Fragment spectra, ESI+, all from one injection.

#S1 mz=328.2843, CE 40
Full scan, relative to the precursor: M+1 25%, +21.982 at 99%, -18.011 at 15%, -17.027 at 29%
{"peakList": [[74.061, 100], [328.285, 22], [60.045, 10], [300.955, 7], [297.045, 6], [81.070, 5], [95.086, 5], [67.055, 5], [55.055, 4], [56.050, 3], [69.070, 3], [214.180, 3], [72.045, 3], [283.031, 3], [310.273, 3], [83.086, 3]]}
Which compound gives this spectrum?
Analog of 3-hydroxyhexadecanoyl serine (CCCCCCCCCCCCCC(O)CC(=O)NC(CO)C(=O)O); mass difference -31.9898, -O2. Formula C19H37NO3, [M+H]+. Most simply two oxygens fewer, position undetermined. Treat the relationship as a lead only. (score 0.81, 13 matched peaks). Retention time: 455 s.
Peak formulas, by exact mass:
55.055: C4H7+
56.050: C3H6N+
60.045: C2H6NO+
67.055: C5H7+
69.070: C5H9+
74.061: C3H8NO+
81.070: C6H9+
83.086: C6H11+
95.086: C7H11+
328.285: C19H38NO3+ (precursor)

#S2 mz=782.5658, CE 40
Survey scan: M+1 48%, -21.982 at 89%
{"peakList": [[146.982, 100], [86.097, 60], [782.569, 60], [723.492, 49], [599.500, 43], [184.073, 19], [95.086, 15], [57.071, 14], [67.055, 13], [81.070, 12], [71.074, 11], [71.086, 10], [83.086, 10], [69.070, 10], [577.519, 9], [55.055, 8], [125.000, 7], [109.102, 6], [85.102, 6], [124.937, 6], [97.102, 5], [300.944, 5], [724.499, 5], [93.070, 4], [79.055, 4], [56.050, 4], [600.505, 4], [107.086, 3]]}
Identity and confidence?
Tentative composition C42H82NNaO8P+. Likely class: Glycerophospholipids. Retention time: 457 s.
Peak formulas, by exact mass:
55.055: C4H7+
57.071: C4H9+
67.055: C5H7+
69.070: C5H9+
71.086: C5H11+
81.070: C6H9+
83.086: C6H11+
85.102: C6H13+
86.097: C5H12N+
93.070: C7H9+
95.086: C7H11+
97.102: C7H13+
109.102: C8H13+
146.982: C2H5NaO4P+
599.500: C37H68NaO4+
723.492: C39H73NaO8P+
782.569: C42H82NNaO8P+ (precursor)

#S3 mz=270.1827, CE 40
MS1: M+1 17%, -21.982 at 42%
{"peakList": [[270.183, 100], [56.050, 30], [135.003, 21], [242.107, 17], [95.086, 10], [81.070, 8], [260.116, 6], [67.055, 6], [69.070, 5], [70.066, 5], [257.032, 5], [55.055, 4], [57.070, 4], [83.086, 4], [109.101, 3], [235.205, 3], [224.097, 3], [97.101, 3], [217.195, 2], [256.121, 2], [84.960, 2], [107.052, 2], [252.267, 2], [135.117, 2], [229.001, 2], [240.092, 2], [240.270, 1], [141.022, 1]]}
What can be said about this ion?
Ion formula C16H25NNaO+; adduct and structure open. Another ion of the same compound would help confirm this. Retention time: 460 s.
Peak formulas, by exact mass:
55.055: C4H7+
56.050: C3H6N+
57.070: C4H9+
67.055: C5H7+
69.070: C5H9+
70.066: C4H8N+
81.070: C6H9+
83.086: C6H11+
95.086: C7H11+
97.101: C7H13+
109.101: C8H13+
135.117: C10H15+
217.195: C16H25+
270.183: C16H25NNaO+ (precursor)

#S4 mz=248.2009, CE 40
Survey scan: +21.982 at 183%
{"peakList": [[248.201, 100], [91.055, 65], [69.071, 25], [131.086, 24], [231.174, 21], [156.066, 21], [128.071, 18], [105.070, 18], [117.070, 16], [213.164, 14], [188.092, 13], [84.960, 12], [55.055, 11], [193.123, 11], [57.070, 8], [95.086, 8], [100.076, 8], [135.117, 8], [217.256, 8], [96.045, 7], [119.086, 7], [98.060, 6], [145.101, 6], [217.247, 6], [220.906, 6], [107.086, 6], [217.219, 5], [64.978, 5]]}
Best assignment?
Ion formula C16H26NO+; adduct and structure open. Retention time: 461 s.
Peak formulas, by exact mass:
55.055: C4H7+
57.070: C4H9+
69.071: C5H9+
91.055: C7H7+
95.086: C7H11+
96.045: C5H6NO+
98.060: C5H8NO+
100.076: C5H10NO+
105.070: C8H9+
107.086: C8H11+
117.070: C9H9+
119.086: C9H11+
131.086: C10H11+
135.117: C10H15+
145.101: C11H13+
213.164: C16H21+
231.174: C16H23O+
248.201: C16H26NO+ (precursor)
Structure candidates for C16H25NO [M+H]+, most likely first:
10-phenyldecanamide, NC(=O)CCCCCCCCCc1ccccc1: 39%
something else: 61%

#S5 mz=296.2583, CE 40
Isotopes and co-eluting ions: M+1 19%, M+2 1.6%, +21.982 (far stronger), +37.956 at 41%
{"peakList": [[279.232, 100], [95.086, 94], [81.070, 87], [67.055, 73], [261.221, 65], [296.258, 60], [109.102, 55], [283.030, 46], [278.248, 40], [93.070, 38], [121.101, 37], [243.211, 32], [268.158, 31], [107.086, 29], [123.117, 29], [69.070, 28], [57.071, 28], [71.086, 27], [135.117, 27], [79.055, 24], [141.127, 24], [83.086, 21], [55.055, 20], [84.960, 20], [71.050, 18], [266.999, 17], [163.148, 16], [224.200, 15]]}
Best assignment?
Ion formula C18H34NO2+; adduct and structure open. Retention time: 463 s.
Peak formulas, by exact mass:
55.055: C4H7+
57.071: C4H9+
67.055: C5H7+
69.070: C5H9+
71.050: C4H7O+
71.086: C5H11+
79.055: C6H7+
81.070: C6H9+
83.086: C6H11+
93.070: C7H9+
95.086: C7H11+
107.086: C8H11+
109.102: C8H13+
121.101: C9H13+
123.117: C9H15+
135.117: C10H15+
141.127: C9H17O+
163.148: C12H19+
243.211: C18H27+
261.221: C18H29O+
278.248: C18H32NO+
279.232: C18H31O2+
296.258: C18H34NO2+ (precursor)

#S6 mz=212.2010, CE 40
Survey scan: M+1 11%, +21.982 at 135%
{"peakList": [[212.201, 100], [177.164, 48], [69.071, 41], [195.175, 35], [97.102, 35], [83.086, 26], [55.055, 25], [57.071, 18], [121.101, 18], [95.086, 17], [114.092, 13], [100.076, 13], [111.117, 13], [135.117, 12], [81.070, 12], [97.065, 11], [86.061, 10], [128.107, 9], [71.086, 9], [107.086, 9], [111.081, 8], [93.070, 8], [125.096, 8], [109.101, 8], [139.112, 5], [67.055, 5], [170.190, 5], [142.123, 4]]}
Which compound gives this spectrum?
Ion formula C13H26NO+; adduct and structure open. Retention time: 463 s.
Peak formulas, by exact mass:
55.055: C4H7+
57.071: C4H9+
67.055: C5H7+
69.071: C5H9+
71.086: C5H11+
81.070: C6H9+
83.086: C6H11+
86.061: C4H8NO+
93.070: C7H9+
95.086: C7H11+
97.065: C6H9O+
97.102: C7H13+
100.076: C5H10NO+
107.086: C8H11+
109.101: C8H13+
111.081: C7H11O+
111.117: C8H15+
114.092: C6H12NO+
125.096: C8H13O+
128.107: C7H14NO+
135.117: C10H15+
139.112: C9H15O+
142.123: C8H16NO+
170.190: C11H24N+
177.164: C13H21+
195.175: C13H23O+
212.201: C13H26NO+ (precursor)

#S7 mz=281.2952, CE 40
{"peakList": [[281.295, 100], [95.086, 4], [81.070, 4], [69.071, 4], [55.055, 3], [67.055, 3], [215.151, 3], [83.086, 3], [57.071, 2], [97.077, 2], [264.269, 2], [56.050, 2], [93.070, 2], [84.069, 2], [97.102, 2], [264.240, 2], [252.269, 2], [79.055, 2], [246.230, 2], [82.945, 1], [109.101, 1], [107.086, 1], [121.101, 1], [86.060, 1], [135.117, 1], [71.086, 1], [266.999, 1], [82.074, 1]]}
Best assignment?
Ion formula C18H37N2+; adduct and structure open. Another ion of the same compound would help confirm this. Retention time: 463 s.
Peak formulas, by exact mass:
55.055: C4H7+
56.050: C3H6N+
57.071: C4H9+
67.055: C5H7+
69.071: C5H9+
71.086: C5H11+
79.055: C6H7+
81.070: C6H9+
83.086: C6H11+
93.070: C7H9+
95.086: C7H11+
97.077: C5H9N2+
97.102: C7H13+
107.086: C8H11+
109.101: C8H13+
121.101: C9H13+
135.117: C10H15+
252.269: C17H34N+
264.269: C18H34N+
281.295: C18H37N2+ (precursor)

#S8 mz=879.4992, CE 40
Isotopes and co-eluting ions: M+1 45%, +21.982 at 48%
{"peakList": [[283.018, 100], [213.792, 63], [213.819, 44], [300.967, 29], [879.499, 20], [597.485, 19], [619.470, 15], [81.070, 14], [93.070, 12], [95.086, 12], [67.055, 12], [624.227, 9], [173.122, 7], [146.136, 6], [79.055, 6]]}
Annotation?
C45H77NaO13P+; most likely C45H77O13P as [M+Na]+. No structure assigned. Likely class: Glycerophospholipids. Retention time: 466 s.
Peak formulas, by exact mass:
67.055: C5H7+
79.055: C6H7+
81.070: C6H9+
93.070: C7H9+
95.086: C7H11+
283.018: C6H13NaO9P+
879.499: C45H77NaO13P+ (precursor)

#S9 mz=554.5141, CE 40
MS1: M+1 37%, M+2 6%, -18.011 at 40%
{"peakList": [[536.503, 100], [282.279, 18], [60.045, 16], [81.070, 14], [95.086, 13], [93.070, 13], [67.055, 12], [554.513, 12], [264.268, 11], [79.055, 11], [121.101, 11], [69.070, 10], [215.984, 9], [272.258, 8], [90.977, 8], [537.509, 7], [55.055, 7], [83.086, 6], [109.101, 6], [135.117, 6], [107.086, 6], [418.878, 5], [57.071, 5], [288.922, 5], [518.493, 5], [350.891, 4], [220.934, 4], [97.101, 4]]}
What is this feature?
Ion formula C34H68NO4+; adduct and structure open. Retention time: 468 s.
Peak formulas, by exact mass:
55.055: C4H7+
57.071: C4H9+
60.045: C2H6NO+
67.055: C5H7+
69.070: C5H9+
79.055: C6H7+
81.070: C6H9+
83.086: C6H11+
93.070: C7H9+
95.086: C7H11+
107.086: C8H11+
109.101: C8H13+
121.101: C9H13+
135.117: C10H15+
264.268: C18H34N+
272.258: C16H34NO2+
282.279: C18H36NO+
518.493: C34H64NO2+
536.503: C34H66NO3+
554.513: C34H68NO4+ (precursor)

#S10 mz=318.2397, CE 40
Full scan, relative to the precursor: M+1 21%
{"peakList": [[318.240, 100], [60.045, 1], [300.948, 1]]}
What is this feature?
Ion formula C18H33NNaO2+; adduct and structure open. Another ion of the same compound would help confirm this. Retention time: 469 s.
Peak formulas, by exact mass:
60.045: C2H6NO+
318.240: C18H33NNaO2+ (precursor)

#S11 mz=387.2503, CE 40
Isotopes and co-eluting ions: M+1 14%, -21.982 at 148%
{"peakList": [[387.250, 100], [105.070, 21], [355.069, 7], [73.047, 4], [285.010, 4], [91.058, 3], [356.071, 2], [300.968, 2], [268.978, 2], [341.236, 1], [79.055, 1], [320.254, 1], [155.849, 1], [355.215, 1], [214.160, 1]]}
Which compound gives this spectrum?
Ion formula C22H36NaO4+; adduct and structure open. Another ion of the same compound would help confirm this. Retention time: 472 s.
Peak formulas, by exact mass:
79.055: C6H7+
105.070: C8H9+
387.250: C22H36NaO4+ (precursor)

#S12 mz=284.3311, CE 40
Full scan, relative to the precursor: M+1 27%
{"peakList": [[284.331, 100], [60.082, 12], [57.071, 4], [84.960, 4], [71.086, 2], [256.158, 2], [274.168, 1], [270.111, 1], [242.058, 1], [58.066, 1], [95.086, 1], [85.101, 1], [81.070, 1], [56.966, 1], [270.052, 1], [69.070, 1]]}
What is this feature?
Ion formula C19H42N+; adduct and structure open. Retention time: 473 s.
Peak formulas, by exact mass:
57.071: C4H9+
58.066: C3H8N+
60.082: C3H10N+
69.070: C5H9+
71.086: C5H11+
85.101: C6H13+
284.331: C19H42N+ (precursor)

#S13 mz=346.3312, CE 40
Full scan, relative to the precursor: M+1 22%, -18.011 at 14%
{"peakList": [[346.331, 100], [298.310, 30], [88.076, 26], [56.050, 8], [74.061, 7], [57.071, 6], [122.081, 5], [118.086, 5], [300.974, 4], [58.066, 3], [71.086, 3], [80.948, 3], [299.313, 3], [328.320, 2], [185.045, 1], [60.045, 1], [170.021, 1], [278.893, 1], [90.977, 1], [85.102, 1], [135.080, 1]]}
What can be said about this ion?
Ion formula C20H44NO3+; adduct and structure open. Retention time: 476 s.
Peak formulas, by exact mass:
56.050: C3H6N+
57.071: C4H9+
58.066: C3H8N+
71.086: C5H11+
74.061: C3H8NO+
88.076: C4H10NO+
118.086: C5H12NO2+
122.081: C4H12NO3+
298.310: C19H40NO+
346.331: C20H44NO3+ (precursor)

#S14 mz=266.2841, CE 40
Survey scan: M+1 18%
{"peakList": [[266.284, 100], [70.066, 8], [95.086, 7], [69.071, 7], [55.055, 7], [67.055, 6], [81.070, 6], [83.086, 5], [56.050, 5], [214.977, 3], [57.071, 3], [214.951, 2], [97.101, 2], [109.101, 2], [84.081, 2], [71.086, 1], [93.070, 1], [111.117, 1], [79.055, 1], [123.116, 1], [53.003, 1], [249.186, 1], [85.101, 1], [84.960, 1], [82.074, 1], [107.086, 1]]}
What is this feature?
Ion formula C18H36N+; adduct and structure open. Retention time: 478 s.
Peak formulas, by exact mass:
55.055: C4H7+
56.050: C3H6N+
57.071: C4H9+
67.055: C5H7+
69.071: C5H9+
70.066: C4H8N+
71.086: C5H11+
79.055: C6H7+
81.070: C6H9+
83.086: C6H11+
84.081: C5H10N+
85.101: C6H13+
93.070: C7H9+
95.086: C7H11+
97.101: C7H13+
107.086: C8H11+
109.101: C8H13+
111.117: C8H15+
123.116: C9H15+
266.284: C18H36N+ (precursor)

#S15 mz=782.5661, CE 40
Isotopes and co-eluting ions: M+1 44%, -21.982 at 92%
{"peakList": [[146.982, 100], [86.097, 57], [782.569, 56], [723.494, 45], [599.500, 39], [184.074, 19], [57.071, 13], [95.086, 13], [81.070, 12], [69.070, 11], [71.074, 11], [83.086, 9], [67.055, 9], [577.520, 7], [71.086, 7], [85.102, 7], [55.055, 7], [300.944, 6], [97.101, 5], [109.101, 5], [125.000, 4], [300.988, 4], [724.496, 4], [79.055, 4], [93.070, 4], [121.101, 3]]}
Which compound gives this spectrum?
Tentative composition C42H82NNaO8P+. Retention time: 478 s.
Peak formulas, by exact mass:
55.055: C4H7+
57.071: C4H9+
67.055: C5H7+
69.070: C5H9+
71.086: C5H11+
81.070: C6H9+
83.086: C6H11+
85.102: C6H13+
86.097: C5H12N+
95.086: C7H11+
97.101: C7H13+
109.101: C8H13+
146.982: C2H5NaO4P+
599.500: C37H68NaO4+
723.494: C39H73NaO8P+
782.569: C42H82NNaO8P+ (precursor)

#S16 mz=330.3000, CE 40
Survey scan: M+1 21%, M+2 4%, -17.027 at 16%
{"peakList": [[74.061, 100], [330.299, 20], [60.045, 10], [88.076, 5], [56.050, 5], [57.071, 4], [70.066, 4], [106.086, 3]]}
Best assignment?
Ion formula C19H40NO3+; adduct and structure open. Retention time: 480 s.
Peak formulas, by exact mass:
56.050: C3H6N+
57.071: C4H9+
60.045: C2H6NO+
74.061: C3H8NO+
88.076: C4H10NO+
330.299: C19H40NO3+ (precursor)

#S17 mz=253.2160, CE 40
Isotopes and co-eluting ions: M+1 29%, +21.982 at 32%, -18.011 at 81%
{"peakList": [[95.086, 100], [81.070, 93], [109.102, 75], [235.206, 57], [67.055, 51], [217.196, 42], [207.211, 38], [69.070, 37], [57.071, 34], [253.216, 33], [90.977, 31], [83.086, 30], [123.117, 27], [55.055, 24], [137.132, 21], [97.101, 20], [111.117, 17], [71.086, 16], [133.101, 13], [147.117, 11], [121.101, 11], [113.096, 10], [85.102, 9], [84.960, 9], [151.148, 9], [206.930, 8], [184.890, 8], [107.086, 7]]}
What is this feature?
Ion formula C16H29O2+; adduct and structure open. Retention time: 482 s.
Peak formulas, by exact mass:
55.055: C4H7+
57.071: C4H9+
67.055: C5H7+
69.070: C5H9+
71.086: C5H11+
81.070: C6H9+
83.086: C6H11+
85.102: C6H13+
95.086: C7H11+
97.101: C7H13+
107.086: C8H11+
109.102: C8H13+
111.117: C8H15+
113.096: C7H13O+
121.101: C9H13+
123.117: C9H15+
133.101: C10H13+
137.132: C10H17+
151.148: C11H19+
207.211: C15H27+
217.196: C16H25+
235.206: C16H27O+
253.216: C16H29O2+ (precursor)

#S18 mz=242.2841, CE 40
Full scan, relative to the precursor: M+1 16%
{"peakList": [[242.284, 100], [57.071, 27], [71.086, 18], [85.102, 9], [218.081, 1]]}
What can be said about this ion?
Ion formula C16H36N+; adduct and structure open. Retention time: 482 s.
Peak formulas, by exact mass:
57.071: C4H9+
71.086: C5H11+
85.102: C6H13+
242.284: C16H36N+ (precursor)

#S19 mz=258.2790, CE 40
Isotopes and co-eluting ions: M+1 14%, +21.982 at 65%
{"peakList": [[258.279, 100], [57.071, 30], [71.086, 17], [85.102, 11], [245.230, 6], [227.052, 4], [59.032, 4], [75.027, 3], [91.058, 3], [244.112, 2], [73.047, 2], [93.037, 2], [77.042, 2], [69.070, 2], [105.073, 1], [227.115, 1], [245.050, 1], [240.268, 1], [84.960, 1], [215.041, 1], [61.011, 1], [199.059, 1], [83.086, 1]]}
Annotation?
Ion formula C16H36NO+; adduct and structure open. Retention time: 486 s.
Peak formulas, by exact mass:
57.071: C4H9+
69.070: C5H9+
71.086: C5H11+
85.102: C6H13+
258.279: C16H36NO+ (precursor)

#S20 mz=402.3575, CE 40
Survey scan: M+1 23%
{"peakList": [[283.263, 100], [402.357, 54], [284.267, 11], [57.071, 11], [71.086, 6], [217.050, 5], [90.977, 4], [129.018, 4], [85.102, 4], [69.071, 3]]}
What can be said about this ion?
Ion formula C23H48NO4+; adduct and structure open. Retention time: 486 s.
Peak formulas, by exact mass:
57.071: C4H9+
71.086: C5H11+
283.263: C18H35O2+
402.357: C23H48NO4+ (precursor)
Structure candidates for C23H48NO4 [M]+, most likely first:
2-hexadecanoyloxyethyl-bis(2-hydroxyethyl)-methylazanium, CCCCCCCCCCCCCCCC(=O)OCC[N+](C)(CCO)CCO: 37%
something else: 63%

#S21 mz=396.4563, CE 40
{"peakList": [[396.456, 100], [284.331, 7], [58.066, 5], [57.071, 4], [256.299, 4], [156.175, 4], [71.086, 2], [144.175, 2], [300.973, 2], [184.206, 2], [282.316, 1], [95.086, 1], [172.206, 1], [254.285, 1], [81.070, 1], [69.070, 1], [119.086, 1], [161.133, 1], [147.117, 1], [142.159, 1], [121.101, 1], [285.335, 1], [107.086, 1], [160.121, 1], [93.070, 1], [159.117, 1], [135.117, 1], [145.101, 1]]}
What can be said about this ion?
C27H58N+; most likely C27H58N as [M]+. No structure assigned. Retention time: 490 s.
Peak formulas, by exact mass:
57.071: C4H9+
58.066: C3H8N+
69.070: C5H9+
71.086: C5H11+
142.159: C9H20N+
144.175: C9H22N+
156.175: C10H22N+
172.206: C11H26N+
184.206: C12H26N+
254.285: C17H36N+
256.299: C17H38N+
282.316: C19H40N+
284.331: C19H42N+
396.456: C27H58N+ (precursor)
Structure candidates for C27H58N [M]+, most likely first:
decyl-methyl-dioctylazanium, CCCCCCCCCC[N+](C)(CCCCCCCC)CCCCCCCC: 44%
something else: 56%

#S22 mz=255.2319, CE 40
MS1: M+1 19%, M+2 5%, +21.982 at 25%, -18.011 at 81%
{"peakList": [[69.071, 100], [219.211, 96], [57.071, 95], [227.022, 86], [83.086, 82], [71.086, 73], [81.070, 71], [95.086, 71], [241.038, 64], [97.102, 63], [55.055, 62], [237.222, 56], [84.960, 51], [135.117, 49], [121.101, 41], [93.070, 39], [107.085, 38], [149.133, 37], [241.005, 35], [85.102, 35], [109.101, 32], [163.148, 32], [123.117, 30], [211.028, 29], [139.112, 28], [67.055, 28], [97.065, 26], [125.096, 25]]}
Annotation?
Ion formula C16H31O2+; adduct and structure open. Retention time: 492 s.
Peak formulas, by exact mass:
55.055: C4H7+
57.071: C4H9+
67.055: C5H7+
69.071: C5H9+
71.086: C5H11+
81.070: C6H9+
83.086: C6H11+
85.102: C6H13+
93.070: C7H9+
95.086: C7H11+
97.065: C6H9O+
97.102: C7H13+
107.085: C8H11+
109.101: C8H13+
121.101: C9H13+
123.117: C9H15+
125.096: C8H13O+
135.117: C10H15+
139.112: C9H15O+
219.211: C16H27+
237.222: C16H29O+

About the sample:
Source: Triticum aestivum
Mass spectrometer: Thermo Q Exactive HF-X Orbitrap
Strain: Zhengmai 7698
Method: positive polarity, C18
Material: grain
Extract: 80% methanol
Sample: chromatography: Reversed phase; Thermo Hypersil GOLD C18 (100 x 2.1mm, 1.9um); cultivar: ZM7698
Dataset: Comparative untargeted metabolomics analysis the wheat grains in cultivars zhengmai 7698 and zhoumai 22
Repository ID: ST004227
